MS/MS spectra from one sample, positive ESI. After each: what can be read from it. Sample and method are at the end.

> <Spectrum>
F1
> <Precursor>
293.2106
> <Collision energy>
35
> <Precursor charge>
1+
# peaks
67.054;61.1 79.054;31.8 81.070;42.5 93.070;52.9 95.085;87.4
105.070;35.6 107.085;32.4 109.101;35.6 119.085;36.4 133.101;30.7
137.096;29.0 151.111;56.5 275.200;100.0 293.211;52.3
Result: Composition C18H29O3+; not identified further. Likely class: Fatty Acyls. May be an in-source fragment. Confidence 1.00. Retention time: 2.5 min.
Peak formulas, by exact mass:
- 67.054 C5H7+
- 79.054 C6H7+
- 81.070 C6H9+
- 93.070 C7H9+
- 95.085 C7H11+
- 105.070 C8H9+
- 107.085 C8H11+
- 109.101 C8H13+
- 119.085 C9H11+
- 133.101 C10H13+
- 137.096 C9H13O+
- 151.111 C10H15O+
- 275.200 C18H27O2+ (H2O lost)
- 293.211 C18H29O3+ (precursor)

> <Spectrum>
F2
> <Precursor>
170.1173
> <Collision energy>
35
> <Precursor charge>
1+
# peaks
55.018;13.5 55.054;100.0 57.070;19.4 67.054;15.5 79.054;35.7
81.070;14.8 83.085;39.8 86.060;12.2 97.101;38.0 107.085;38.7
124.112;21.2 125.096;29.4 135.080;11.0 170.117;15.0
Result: Level 3: related to the [M+H-H2O]+ ion of Azelaic acid, O=C(O)CCCCCCCC(=O)O, with +HN -O (-0.9840 Da). 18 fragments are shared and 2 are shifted. That gives C9H16NO2+. Likely change: O replaced by NH (such as acid to amide). The formula is firmer than the structure. Retention time: 2.4 min.
Peak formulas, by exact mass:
- 55.018 C3H3O+
- 55.054 C4H7+
- 67.054 C5H7+
- 79.054 C6H7+ (C3H9NO2 lost)
- 81.070 C6H9+ (C3H7NO2 lost)
- 83.085 C6H11+ (C3H5NO2 lost)
- 86.060 C4H8NO+ (C5H8O lost)
- 97.101 C7H13+ (C2H3NO2 lost)
- 107.085 C8H11+ (CH5NO2 lost)
- 124.112 C8H14N+ (CH2O2 lost)
- 125.096 C8H13O+ (CH3NO lost)
- 135.080 C9H11O+ (H2O + NH3 lost)
- 170.117 C9H16NO2+ (precursor)

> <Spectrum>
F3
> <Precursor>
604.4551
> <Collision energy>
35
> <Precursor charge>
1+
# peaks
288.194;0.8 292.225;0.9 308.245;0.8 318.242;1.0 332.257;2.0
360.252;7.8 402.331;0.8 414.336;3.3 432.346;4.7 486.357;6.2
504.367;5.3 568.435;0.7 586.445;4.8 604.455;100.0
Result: Best formula C36H61NO6 as [M+H]+; not identified further. Retention time: 2.5 min.
Peak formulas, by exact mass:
- 292.225 C18H30NO2+
- 318.242 C20H32NO2+
- 332.257 C21H34NO2+
- 360.252 C22H34NO3+
- 414.336 C27H44NO2+
- 432.346 C27H46NO3+
- 486.357 C30H48NO4+
- 504.367 C30H50NO5+
- 568.435 C36H58NO4+ (2 H2O lost)
- 586.445 C36H60NO5+ (H2O lost)
- 604.455 C36H62NO6+ (precursor)

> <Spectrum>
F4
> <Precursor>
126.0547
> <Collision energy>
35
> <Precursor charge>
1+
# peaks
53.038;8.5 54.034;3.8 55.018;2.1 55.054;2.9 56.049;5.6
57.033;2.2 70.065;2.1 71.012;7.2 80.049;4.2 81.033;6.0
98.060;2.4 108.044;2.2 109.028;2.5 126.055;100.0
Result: C6H8NO2+; most likely C6H7NO2 as [M+H]+. No structure assigned. Confidence 0.99. Retention time: 2.5 min.
Structure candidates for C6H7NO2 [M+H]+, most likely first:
- 0.06 2-methyl-4H-1,4-oxazepin-5-one, CC1=CNC(=O)C=CO1
- 0.04 Cc1occc(=O)c1N (in silico)
- 0.03 Cc1c(N)occc1=O (in silico)
- 0.87 something else
Peak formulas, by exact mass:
- 53.038 C4H5+ (C2H3NO2 lost)
- 54.034 C3H4N+ (C3H4O2 lost)
- 55.018 C3H3O+ (C3H5NO lost)
- 55.054 C4H7+ (C2HNO2 lost)
- 56.049 C3H6N+ (C3H2O2 lost)
- 57.033 C3H5O+ (C3H3NO lost)
- 70.065 C4H8N+ (C2O2 lost)
- 71.012 C3H3O2+ (C3H5N lost)
- 80.049 C5H6N+ (CH2O2 lost)
- 81.033 C5H5O+ (CH3NO lost)
- 98.060 C5H8NO+ (CO lost)
- 108.044 C6H6NO+ (H2O lost)
- 109.028 C6H5O2+ (NH3 lost)
- 126.055 C6H8NO2+ (precursor)

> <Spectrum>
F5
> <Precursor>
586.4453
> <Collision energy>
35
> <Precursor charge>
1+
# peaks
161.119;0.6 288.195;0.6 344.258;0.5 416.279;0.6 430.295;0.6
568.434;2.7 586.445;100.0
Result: Composition C36H60NO5+; not identified further. Confidence 0.91. Retention time: 2.4 min.
Peak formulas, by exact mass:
- 161.119 C11H15N+•
- 288.195 C18H26NO2+
- 416.279 C25H38NO4+
- 568.434 C36H58NO4+ (H2O lost)
- 586.445 C36H60NO5+ (precursor)

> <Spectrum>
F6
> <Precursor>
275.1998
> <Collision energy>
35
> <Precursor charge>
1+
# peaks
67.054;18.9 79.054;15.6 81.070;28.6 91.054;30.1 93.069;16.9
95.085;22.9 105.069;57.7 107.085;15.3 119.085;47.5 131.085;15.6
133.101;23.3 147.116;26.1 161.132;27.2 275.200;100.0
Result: Composition C18H27O2+; not identified further. Likely class: Fatty Acyls. May be an in-source fragment. Confidence 1.00. Retention time: 2.5 min.
Peak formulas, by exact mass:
- 67.054 C5H7+
- 79.054 C6H7+
- 81.070 C6H9+
- 91.054 C7H7+
- 93.069 C7H9+
- 95.085 C7H11+
- 105.069 C8H9+
- 107.085 C8H11+
- 119.085 C9H11+
- 131.085 C10H11+
- 133.101 C10H13+
- 147.116 C11H15+
- 161.132 C12H17+
- 275.200 C18H27O2+ (precursor)

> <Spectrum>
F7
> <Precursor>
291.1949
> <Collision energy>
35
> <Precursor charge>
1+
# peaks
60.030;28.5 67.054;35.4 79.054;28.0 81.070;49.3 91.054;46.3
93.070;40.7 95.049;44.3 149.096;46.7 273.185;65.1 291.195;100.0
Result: Composition C18H27O3+; not identified further. Confidence 1.00. Retention time: 2.5 min.
Peak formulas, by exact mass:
- 67.054 C5H7+
- 79.054 C6H7+
- 81.070 C6H9+
- 91.054 C7H7+
- 93.070 C7H9+
- 95.049 C6H7O+
- 149.096 C10H13O+
- 273.185 C18H25O2+ (H2O lost)
- 291.195 C18H27O3+ (precursor)

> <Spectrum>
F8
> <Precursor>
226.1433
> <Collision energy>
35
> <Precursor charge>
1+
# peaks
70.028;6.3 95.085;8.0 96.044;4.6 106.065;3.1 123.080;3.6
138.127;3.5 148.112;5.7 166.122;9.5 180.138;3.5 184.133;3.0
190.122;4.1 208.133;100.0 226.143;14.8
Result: C12H20NO3+; most likely C12H19NO3 as [M+H]+. No structure assigned. Confidence 0.91. Retention time: 2.4 min.
Peak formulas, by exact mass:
- 70.028 C3H4NO+
- 95.085 C7H11+
- 96.044 C5H6NO+
- 148.112 C10H14N+ (C2H6O3 lost)
- 166.122 C10H16NO+ (C2H4O2 lost)
- 190.122 C12H16NO+ (2 H2O lost)
- 208.133 C12H18NO2+ (H2O lost)
- 226.143 C12H20NO3+ (precursor)

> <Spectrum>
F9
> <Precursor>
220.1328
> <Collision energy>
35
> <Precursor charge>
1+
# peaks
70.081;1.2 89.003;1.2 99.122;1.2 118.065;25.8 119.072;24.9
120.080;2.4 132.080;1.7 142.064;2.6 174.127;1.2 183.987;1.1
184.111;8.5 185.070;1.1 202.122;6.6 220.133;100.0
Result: C13H18NO2+; most likely C13H17NO2 as [M+H]+. No structure assigned. Likely class: Pyridines and derivatives. Confidence 0.99. Retention time: 2.5 min.
Peak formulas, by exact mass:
- 118.065 C8H8N+
- 119.072 C8H9N+•
- 120.080 C8H10N+
- 132.080 C9H10N+ (C4H8O2 lost)
- 142.064 C10H8N+ (C3H10O2 lost)
- 174.127 C12H16N+ (CH2O2 lost)
- 184.111 C13H14N+ (2 H2O lost)
- 202.122 C13H16NO+ (H2O lost)
- 220.133 C13H18NO2+ (precursor)

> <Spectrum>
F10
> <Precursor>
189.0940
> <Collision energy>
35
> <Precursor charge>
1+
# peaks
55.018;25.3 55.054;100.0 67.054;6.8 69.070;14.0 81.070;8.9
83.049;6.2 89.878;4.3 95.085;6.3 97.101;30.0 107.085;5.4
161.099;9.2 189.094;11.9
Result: Composition C9H17O2S+; not identified further. Confidence 0.94. Retention time: 2.5 min.
Peak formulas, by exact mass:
- 55.018 C3H3O+
- 55.054 C4H7+
- 67.054 C5H7+
- 69.070 C5H9+
- 81.070 C6H9+
- 83.049 C5H7O+
- 95.085 C7H11+ (C2H6O2S lost)
- 97.101 C7H13+ (C2H4O2S lost)
- 107.085 C8H11+ (CH6O2S lost)
- 161.099 C8H17OS+ (CO lost)
- 189.094 C9H17O2S+ (precursor)

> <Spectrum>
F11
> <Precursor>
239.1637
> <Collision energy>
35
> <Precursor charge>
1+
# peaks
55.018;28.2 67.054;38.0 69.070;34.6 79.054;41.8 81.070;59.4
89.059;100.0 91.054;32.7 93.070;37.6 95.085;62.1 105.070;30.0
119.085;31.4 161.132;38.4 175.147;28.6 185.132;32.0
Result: Composition C14H23O3+; not identified further. Confidence 1.00. Retention time: 2.5 min.
Peak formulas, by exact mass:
- 55.018 C3H3O+
- 67.054 C5H7+
- 69.070 C5H9+
- 79.054 C6H7+
- 81.070 C6H9+
- 91.054 C7H7+
- 93.070 C7H9+
- 95.085 C7H11+
- 105.070 C8H9+
- 119.085 C9H11+
- 161.132 C12H17+ (C2H6O3 lost)
- 175.147 C13H19+ (CH2O2 + H2O lost)
- 185.132 C14H17+ (3 H2O lost)

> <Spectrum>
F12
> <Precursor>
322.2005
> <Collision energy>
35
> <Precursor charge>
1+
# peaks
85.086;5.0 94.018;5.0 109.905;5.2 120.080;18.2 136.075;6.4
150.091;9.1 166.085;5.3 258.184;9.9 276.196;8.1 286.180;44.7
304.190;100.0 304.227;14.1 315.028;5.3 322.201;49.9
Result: Composition C18H28NO4+; not identified further. Confidence 1.00. Retention time: 2.5 min.
Peak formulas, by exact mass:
- 120.080 C8H10N+
- 136.075 C8H10NO+
- 150.091 C9H12NO+
- 166.085 C9H12NO2+
- 258.184 C17H24NO+ (CH2O2 + H2O lost)
- 286.180 C18H24NO2+ (2 H2O lost)
- 304.190 C18H26NO3+ (H2O lost)
- 322.201 C18H28NO4+ (precursor)

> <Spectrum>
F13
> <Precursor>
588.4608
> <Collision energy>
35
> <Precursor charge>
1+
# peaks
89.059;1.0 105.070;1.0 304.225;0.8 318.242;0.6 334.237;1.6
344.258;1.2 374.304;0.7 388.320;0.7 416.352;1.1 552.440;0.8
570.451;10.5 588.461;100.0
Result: C36H62NO5+ fits the precursor and fragments; [M+H]+ of C36H61NO5. Structure not assigned. Retention time: 2.4 min.
Peak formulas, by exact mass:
- 105.070 C8H9+
- 304.225 C19H30NO2+
- 318.242 C20H32NO2+
- 334.237 C20H32NO3+
- 374.304 C24H40NO2+
- 388.320 C25H42NO2+
- 416.352 C27H46NO2+
- 552.440 C36H58NO3+ (2 H2O lost)
- 570.451 C36H60NO4+ (H2O lost)
- 588.461 C36H62NO5+ (precursor)

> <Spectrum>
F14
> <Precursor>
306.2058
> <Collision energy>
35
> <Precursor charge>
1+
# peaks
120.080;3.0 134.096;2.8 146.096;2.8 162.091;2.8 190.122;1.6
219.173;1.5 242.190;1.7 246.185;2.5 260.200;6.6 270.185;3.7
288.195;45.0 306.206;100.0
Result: Composition C18H28NO3+; not identified further. Confidence 1.00. Retention time: 2.4 min.
Peak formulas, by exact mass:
- 120.080 C8H10N+
- 134.096 C9H12N+
- 146.096 C10H12N+
- 162.091 C10H12NO+
- 246.185 C16H24NO+ (C2H4O2 lost)
- 260.200 C17H26NO+ (CH2O2 lost)
- 270.185 C18H24NO+ (2 H2O lost)
- 288.195 C18H26NO2+ (H2O lost)
- 306.206 C18H28NO3+ (precursor)

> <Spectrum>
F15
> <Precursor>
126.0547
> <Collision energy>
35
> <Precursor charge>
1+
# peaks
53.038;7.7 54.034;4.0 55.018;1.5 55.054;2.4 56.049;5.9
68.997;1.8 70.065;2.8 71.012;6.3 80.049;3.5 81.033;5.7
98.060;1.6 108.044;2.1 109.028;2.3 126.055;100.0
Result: C6H8NO2+; most likely C6H7NO2 as [M+H]+. No structure assigned. Confidence 0.99. Retention time: 2.5 min.
Structure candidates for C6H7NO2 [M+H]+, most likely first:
- 0.06 2-methyl-4H-1,4-oxazepin-5-one, CC1=CNC(=O)C=CO1
- 0.04 Cc1occc(=O)c1N (in silico)
- 0.03 Cc1c(N)occc1=O (in silico)
- 0.87 something else
Peak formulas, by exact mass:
- 53.038 C4H5+ (C2H3NO2 lost)
- 54.034 C3H4N+ (C3H4O2 lost)
- 55.018 C3H3O+ (C3H5NO lost)
- 55.054 C4H7+ (C2HNO2 lost)
- 56.049 C3H6N+ (C3H2O2 lost)
- 68.997 C3HO2+ (C3H7N lost)
- 70.065 C4H8N+ (C2O2 lost)
- 71.012 C3H3O2+ (C3H5N lost)
- 80.049 C5H6N+ (CH2O2 lost)
- 81.033 C5H5O+ (CH3NO lost)
- 98.060 C5H8NO+ (CO lost)
- 108.044 C6H6NO+ (H2O lost)
- 109.028 C6H5O2+ (NH3 lost)
- 126.055 C6H8NO2+ (precursor)

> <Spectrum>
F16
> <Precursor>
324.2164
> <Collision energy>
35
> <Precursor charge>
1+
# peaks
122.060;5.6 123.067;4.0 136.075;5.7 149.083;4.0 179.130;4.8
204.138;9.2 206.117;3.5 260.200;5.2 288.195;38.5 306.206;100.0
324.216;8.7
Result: C18H30NO4+; most likely C18H29NO4 as [M+H]+. No structure assigned. Confidence 0.99. Retention time: 2.5 min.
Peak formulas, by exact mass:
- 122.060 C7H8NO+
- 136.075 C8H10NO+
- 204.138 C13H18NO+
- 260.200 C17H26NO+ (CH2O2 + H2O lost)
- 288.195 C18H26NO2+ (2 H2O lost)
- 306.206 C18H28NO3+ (H2O lost)
- 324.216 C18H30NO4+ (precursor)

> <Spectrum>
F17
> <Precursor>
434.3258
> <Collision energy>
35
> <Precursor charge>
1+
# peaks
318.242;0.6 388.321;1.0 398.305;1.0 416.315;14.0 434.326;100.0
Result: Composition C26H44NO4+; not identified further. Likely class: Steroids and steroid derivatives. Confidence 0.99. Retention time: 2.4 min.
Peak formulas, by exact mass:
- 318.242 C20H32NO2+
- 416.315 C26H42NO3+ (H2O lost)
- 434.326 C26H44NO4+ (precursor)

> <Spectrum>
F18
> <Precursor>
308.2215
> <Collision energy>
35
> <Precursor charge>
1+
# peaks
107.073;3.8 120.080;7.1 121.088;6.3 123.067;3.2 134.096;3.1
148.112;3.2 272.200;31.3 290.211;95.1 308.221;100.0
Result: C18H30NO3+; most likely C18H29NO3 as [M+H]+. No structure assigned. Confidence 0.96. Retention time: 2.4 min.
Peak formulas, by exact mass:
- 120.080 C8H10N+
- 272.200 C18H26NO+ (2 H2O lost)
- 290.211 C18H28NO2+ (H2O lost)
- 308.221 C18H30NO3+ (precursor)

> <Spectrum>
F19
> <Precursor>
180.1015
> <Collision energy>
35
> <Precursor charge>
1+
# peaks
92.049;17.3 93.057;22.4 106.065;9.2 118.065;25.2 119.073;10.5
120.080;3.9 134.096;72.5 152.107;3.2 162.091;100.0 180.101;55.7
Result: C10H14NO2+; most likely C10H13NO2 as [M+H]+. No structure assigned. Likely class: Pyridines and derivatives. Confidence 0.99. Retention time: 2.5 min.
Structure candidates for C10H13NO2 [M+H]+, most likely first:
- 0.45 5-pyridin-3-ylpentanoic acid, O=C(O)CCCCc1cccnc1
- 0.12 fusaric acid, CCCCc1ccc(C(=O)O)nc1
- 0.43 something else
Peak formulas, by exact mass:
- 92.049 C6H6N+ (C4H8O2 lost)
- 93.057 C6H7N+•
- 106.065 C7H8N+ (C3H6O2 lost)
- 118.065 C8H8N+ (C2H6O2 lost)
- 119.073 C8H9N+•
- 134.096 C9H12N+ (CH2O2 lost)
- 162.091 C10H12NO+ (H2O lost)
- 180.101 C10H14NO2+ (precursor)

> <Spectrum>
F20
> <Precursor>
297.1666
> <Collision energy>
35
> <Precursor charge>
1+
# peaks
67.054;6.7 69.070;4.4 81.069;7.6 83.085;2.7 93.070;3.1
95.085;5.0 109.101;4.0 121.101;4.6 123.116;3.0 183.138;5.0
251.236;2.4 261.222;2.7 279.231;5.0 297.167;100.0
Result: C14H26NaO5+; most likely C14H26O5 as [M+Na]+. No structure assigned. Another ion of the same compound would help confirm this. Confidence 0.92. Retention time: 2.4 min.
Peak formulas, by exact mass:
- 67.054 C5H7+
- 69.070 C5H9+
- 81.069 C6H9+
- 83.085 C6H11+
- 93.070 C7H9+
- 95.085 C7H11+
- 109.101 C8H13+
- 121.101 C9H13+
- 123.116 C9H15+
- 183.138 C11H19O2+
- 297.167 C14H26NaO5+ (precursor)

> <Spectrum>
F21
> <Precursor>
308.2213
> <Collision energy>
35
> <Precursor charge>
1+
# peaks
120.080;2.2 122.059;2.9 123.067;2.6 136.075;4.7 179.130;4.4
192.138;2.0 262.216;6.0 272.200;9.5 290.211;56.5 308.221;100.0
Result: C18H30NO3+; most likely C18H29NO3 as [M+H]+. No structure assigned. Confidence 0.95. Retention time: 2.4 min.
Peak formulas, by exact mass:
- 122.059 C7H8NO+
- 136.075 C8H10NO+
- 262.216 C17H28NO+ (CH2O2 lost)
- 272.200 C18H26NO+ (2 H2O lost)
- 290.211 C18H28NO2+ (H2O lost)
- 308.221 C18H30NO3+ (precursor)

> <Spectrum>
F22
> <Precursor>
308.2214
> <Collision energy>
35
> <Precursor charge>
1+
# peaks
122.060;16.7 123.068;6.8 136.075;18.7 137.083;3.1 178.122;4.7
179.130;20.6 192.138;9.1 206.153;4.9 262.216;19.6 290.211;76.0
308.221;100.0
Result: Composition C18H30NO3+; not identified further. Likely class: Pyridines and derivatives. Confidence 1.00. Retention time: 2.5 min.
Peak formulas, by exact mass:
- 122.060 C7H8NO+
- 136.075 C8H10NO+
- 178.122 C11H16NO+
- 179.130 C11H17NO+•
- 192.138 C12H18NO+
- 206.153 C13H20NO+
- 262.216 C17H28NO+ (CH2O2 lost)
- 290.211 C18H28NO2+ (H2O lost)
- 308.221 C18H30NO3+ (precursor)

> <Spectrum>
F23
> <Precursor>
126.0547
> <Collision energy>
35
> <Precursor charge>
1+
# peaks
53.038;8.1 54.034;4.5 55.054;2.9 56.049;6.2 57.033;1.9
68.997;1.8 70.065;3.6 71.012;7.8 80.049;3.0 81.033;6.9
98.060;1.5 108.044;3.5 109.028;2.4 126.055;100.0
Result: Composition C6H8NO2+; not identified further. Confidence 1.00. Retention time: 2.4 min.
Peak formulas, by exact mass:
- 53.038 C4H5+ (C2H3NO2 lost)
- 54.034 C3H4N+ (C3H4O2 lost)
- 55.054 C4H7+ (C2HNO2 lost)
- 56.049 C3H6N+ (C3H2O2 lost)
- 57.033 C3H5O+ (C3H3NO lost)
- 68.997 C3HO2+ (C3H7N lost)
- 70.065 C4H8N+ (C2O2 lost)
- 71.012 C3H3O2+ (C3H5N lost)
- 80.049 C5H6N+ (CH2O2 lost)
- 81.033 C5H5O+ (CH3NO lost)
- 98.060 C5H8NO+ (CO lost)
- 108.044 C6H6NO+ (H2O lost)
- 109.028 C6H5O2+ (NH3 lost)
- 126.055 C6H8NO2+ (precursor)

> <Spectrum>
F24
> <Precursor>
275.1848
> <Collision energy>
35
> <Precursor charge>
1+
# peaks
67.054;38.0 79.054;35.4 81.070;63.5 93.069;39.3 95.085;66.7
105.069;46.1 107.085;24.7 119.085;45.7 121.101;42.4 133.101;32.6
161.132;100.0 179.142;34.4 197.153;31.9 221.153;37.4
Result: C14H27O5+; most likely C14H26O5 as [M+H]+. No structure assigned. Confidence 0.97. Retention time: 2.4 min.
Peak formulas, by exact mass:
- 67.054 C5H7+
- 79.054 C6H7+
- 81.070 C6H9+
- 93.069 C7H9+
- 95.085 C7H11+
- 105.069 C8H9+
- 107.085 C8H11+
- 119.085 C9H11+
- 121.101 C9H13+
- 133.101 C10H13+
- 161.132 C12H17+
- 179.142 C12H19O+ (C2H8O4 lost)
- 197.153 C12H21O2+ (C2H6O3 lost)
- 221.153 C14H21O2+ (3 H2O lost)

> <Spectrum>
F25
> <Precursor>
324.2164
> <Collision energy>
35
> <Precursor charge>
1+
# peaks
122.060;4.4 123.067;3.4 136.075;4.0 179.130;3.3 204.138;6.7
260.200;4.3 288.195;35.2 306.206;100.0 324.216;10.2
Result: C18H30NO4+; most likely C18H29NO4 as [M+H]+. No structure assigned. Confidence 0.99. Retention time: 2.4 min.
Peak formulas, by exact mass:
- 122.060 C7H8NO+
- 136.075 C8H10NO+
- 204.138 C13H18NO+
- 260.200 C17H26NO+ (CH2O2 + H2O lost)
- 288.195 C18H26NO2+ (2 H2O lost)
- 306.206 C18H28NO3+ (H2O lost)
- 324.216 C18H30NO4+ (precursor)

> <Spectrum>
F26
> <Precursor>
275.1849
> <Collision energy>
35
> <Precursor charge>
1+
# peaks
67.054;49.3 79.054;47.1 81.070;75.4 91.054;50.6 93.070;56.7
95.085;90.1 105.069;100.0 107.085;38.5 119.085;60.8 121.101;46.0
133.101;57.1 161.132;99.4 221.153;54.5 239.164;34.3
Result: C14H27O5+; most likely C14H26O5 as [M+H]+. No structure assigned. Confidence 0.96. Retention time: 2.4 min.
Peak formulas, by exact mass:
- 67.054 C5H7+
- 79.054 C6H7+
- 81.070 C6H9+
- 91.054 C7H7+
- 93.070 C7H9+
- 95.085 C7H11+
- 105.069 C8H9+
- 107.085 C8H11+
- 119.085 C9H11+
- 121.101 C9H13+
- 133.101 C10H13+
- 161.132 C12H17+
- 221.153 C14H21O2+ (3 H2O lost)
- 239.164 C14H23O3+ (2 H2O lost)

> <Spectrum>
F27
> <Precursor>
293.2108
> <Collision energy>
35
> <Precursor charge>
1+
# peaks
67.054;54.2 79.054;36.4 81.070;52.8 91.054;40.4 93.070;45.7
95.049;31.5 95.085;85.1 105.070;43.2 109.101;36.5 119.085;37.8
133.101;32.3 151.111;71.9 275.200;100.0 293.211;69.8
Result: Composition C18H29O3+; not identified further. Likely class: Fatty Acyls. May be an in-source fragment. Confidence 1.00. Retention time: 2.5 min.
Peak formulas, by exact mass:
- 67.054 C5H7+
- 79.054 C6H7+
- 81.070 C6H9+
- 91.054 C7H7+
- 93.070 C7H9+
- 95.049 C6H7O+
- 95.085 C7H11+
- 105.070 C8H9+
- 109.101 C8H13+
- 119.085 C9H11+
- 133.101 C10H13+
- 151.111 C10H15O+
- 275.200 C18H27O2+ (H2O lost)
- 293.211 C18H29O3+ (precursor)

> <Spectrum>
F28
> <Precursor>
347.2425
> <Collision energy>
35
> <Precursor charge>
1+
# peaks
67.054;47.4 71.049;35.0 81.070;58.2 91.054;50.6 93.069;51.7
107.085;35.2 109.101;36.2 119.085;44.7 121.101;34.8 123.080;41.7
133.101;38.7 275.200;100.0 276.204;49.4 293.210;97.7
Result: C18H35O6+; most likely C18H34O6 as [M+H]+. No structure assigned. Confidence 0.95. Retention time: 2.5 min.
Peak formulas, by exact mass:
- 67.054 C5H7+
- 71.049 C4H7O+
- 81.070 C6H9+
- 91.054 C7H7+
- 93.069 C7H9+
- 107.085 C8H11+
- 109.101 C8H13+
- 119.085 C9H11+
- 121.101 C9H13+
- 123.080 C8H11O+
- 133.101 C10H13+
- 275.200 C18H27O2+ (H8O4 lost)
- 293.210 C18H29O3+ (3 H2O lost)

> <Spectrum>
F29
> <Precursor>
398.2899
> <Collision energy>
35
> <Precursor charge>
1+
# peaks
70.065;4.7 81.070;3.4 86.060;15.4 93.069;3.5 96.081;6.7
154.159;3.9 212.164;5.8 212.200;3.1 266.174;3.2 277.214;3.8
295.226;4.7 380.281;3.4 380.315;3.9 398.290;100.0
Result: Tentative composition C22H40NO5+. Confidence 0.76. Retention time: 2.5 min.
Peak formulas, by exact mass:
- 70.065 C4H8N+
- 81.070 C6H9+
- 86.060 C4H8NO+
- 93.069 C7H9+
- 96.081 C6H10N+
- 154.159 C10H20N+
- 212.164 C12H22NO2+
- 212.200 C13H26NO+
- 266.174 C15H24NO3+
- 277.214 C18H29O2+
- 295.226 C18H31O3+
- 398.290 C22H40NO5+ (precursor)

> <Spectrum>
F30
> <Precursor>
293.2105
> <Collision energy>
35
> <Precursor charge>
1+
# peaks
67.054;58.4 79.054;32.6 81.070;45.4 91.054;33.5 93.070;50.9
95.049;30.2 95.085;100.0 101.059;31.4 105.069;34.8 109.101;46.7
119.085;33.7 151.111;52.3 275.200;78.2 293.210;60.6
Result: Composition C18H29O3+; not identified further. Likely class: Fatty Acyls. May be an in-source fragment. Confidence 1.00. Retention time: 2.4 min.
Peak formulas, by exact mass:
- 67.054 C5H7+
- 79.054 C6H7+
- 81.070 C6H9+
- 91.054 C7H7+
- 93.070 C7H9+
- 95.049 C6H7O+
- 95.085 C7H11+
- 101.059 C5H9O2+
- 105.069 C8H9+
- 109.101 C8H13+
- 119.085 C9H11+
- 151.111 C10H15O+
- 275.200 C18H27O2+ (H2O lost)
- 293.210 C18H29O3+ (precursor)

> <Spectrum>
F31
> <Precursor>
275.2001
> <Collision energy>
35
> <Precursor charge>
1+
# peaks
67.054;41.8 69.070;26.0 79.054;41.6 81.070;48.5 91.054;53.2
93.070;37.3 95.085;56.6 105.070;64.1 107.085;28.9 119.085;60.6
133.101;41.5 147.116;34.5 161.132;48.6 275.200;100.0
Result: Composition C18H27O2+; not identified further. Likely class: Fatty Acyls. May be an in-source fragment. Confidence 1.00. Retention time: 2.5 min.
Peak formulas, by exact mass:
- 67.054 C5H7+
- 69.070 C5H9+
- 79.054 C6H7+
- 81.070 C6H9+
- 91.054 C7H7+
- 93.070 C7H9+
- 95.085 C7H11+
- 105.070 C8H9+
- 107.085 C8H11+
- 119.085 C9H11+
- 133.101 C10H13+
- 147.116 C11H15+
- 161.132 C12H17+
- 275.200 C18H27O2+ (precursor)

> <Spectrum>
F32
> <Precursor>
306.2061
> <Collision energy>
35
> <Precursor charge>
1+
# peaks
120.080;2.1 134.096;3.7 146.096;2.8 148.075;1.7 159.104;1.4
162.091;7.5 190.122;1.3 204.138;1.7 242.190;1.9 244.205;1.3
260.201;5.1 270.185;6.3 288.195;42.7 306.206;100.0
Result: Composition C18H28NO3+; not identified further. Confidence 1.00. Retention time: 2.5 min.
Peak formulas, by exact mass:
- 120.080 C8H10N+
- 134.096 C9H12N+
- 146.096 C10H12N+
- 162.091 C10H12NO+
- 204.138 C13H18NO+
- 242.190 C17H24N+ (CH2O2 + H2O lost)
- 260.201 C17H26NO+ (CH2O2 lost)
- 270.185 C18H24NO+ (2 H2O lost)
- 288.195 C18H26NO2+ (H2O lost)
- 306.206 C18H28NO3+ (precursor)

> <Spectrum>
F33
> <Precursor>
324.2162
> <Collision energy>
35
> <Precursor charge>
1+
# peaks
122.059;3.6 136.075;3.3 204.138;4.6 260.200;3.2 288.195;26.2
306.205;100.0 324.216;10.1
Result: C18H30NO4+; most likely C18H29NO4 as [M+H]+. No structure assigned. Confidence 0.99. Retention time: 2.5 min.
Peak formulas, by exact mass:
- 204.138 C13H18NO+
- 288.195 C18H26NO2+ (2 H2O lost)
- 306.205 C18H28NO3+ (H2O lost)
- 324.216 C18H30NO4+ (precursor)

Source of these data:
Organism: Homo sapiens
MS platform: Obitrap ID-X Tribrid
Run details: time: 872 days post-mortem; method: HILIC, positive ESI, metabolomics; material: tibial bone; clinical group: deceased body donor; decomposition stage: Skeletonised
Title: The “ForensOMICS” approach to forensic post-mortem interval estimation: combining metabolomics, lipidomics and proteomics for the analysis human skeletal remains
